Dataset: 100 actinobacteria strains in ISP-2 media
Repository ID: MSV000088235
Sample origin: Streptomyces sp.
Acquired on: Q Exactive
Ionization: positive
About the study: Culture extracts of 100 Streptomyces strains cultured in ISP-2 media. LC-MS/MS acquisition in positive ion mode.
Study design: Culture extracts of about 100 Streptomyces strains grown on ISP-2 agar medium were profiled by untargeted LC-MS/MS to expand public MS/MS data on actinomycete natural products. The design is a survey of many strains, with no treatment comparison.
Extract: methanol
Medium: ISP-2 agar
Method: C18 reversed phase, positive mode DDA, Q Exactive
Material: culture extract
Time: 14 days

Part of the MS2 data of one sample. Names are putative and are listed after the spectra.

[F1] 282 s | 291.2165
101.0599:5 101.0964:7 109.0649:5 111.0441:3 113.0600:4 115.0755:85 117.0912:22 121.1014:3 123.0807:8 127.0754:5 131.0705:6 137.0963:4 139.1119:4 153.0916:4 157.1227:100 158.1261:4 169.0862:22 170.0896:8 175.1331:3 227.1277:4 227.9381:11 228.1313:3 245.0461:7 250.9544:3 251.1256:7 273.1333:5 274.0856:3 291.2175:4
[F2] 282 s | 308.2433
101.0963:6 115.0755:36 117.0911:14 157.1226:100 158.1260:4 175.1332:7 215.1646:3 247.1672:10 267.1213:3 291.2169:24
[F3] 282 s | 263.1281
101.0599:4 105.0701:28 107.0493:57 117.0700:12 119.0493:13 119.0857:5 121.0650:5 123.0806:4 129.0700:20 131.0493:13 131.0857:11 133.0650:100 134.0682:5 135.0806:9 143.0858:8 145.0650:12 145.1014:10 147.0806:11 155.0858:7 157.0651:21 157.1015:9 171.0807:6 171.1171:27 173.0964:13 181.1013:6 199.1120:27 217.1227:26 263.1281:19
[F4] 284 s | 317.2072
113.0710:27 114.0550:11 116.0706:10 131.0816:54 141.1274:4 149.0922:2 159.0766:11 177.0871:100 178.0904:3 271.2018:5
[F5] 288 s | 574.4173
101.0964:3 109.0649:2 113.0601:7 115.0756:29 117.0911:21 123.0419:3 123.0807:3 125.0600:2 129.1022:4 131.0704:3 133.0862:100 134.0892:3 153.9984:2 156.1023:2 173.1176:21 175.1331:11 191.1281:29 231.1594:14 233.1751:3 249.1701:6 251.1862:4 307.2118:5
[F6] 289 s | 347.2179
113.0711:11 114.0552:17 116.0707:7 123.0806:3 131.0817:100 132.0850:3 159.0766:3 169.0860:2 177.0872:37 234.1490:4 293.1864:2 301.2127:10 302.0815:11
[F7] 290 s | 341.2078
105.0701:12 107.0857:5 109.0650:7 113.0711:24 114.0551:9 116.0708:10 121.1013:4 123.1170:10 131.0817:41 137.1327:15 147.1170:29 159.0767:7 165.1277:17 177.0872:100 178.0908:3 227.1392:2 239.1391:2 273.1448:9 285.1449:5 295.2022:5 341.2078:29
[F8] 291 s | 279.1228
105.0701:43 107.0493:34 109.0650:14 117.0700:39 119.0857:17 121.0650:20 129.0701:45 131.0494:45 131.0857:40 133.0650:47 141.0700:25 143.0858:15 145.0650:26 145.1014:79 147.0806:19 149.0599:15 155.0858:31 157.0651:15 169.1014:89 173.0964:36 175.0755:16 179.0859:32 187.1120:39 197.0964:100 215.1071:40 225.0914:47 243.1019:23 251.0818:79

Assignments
F1 (291.2165): Likely formula C15H30O5 ([M+H]+, ion C15H31O5+).
F2 (308.2433): Likely formula C15H30O5 ([M+NH4]+, ion C15H34NO5+).
F3 (263.1281): Fragments: 133.0650 C9H9O+, 107.0493 C7H7O+. The ion is C15H19O4+. (p = 1.00)
F4 (317.2072): Fragments: 177.0871 C6H13N2O4+, 131.0816 C5H11N2O2+, 113.0710 C5H9N2O+. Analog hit: Glu-C9:0 | CCCCCCCCC(=O)NC(CCC(=O)O)C(=O)O | [M+H]+ | delta +29.0265 | +CH3N. So [M+H]+ of C15H28N2O5. The formula is firmer than the structure.
F5 (574.4173): Fragments: 191.1281 C9H19O4+, 133.0862 C6H13O3+, 115.0756 C6H11O2+. Likely formula C27H56O11 ([M+NH4]+, ion C27H60NO11+). (p = 0.90)
F6 (347.2179): Likely formula C16H30N2O6 ([M+H]+, ion C16H31N2O6+). Class: Carboxylic acids and derivatives.
F7 (341.2078): Main product ions: 177.0872 C6H13N2O4+, 147.1170 C11H15+, 131.0817 C5H11N2O2+. Likely formula C17H28N2O5 ([M+H]+, ion C17H29N2O5+). (p = 0.81)
F8 (279.1228): Likely formula C15H18O5 ([M+H]+, ion C15H19O5+).
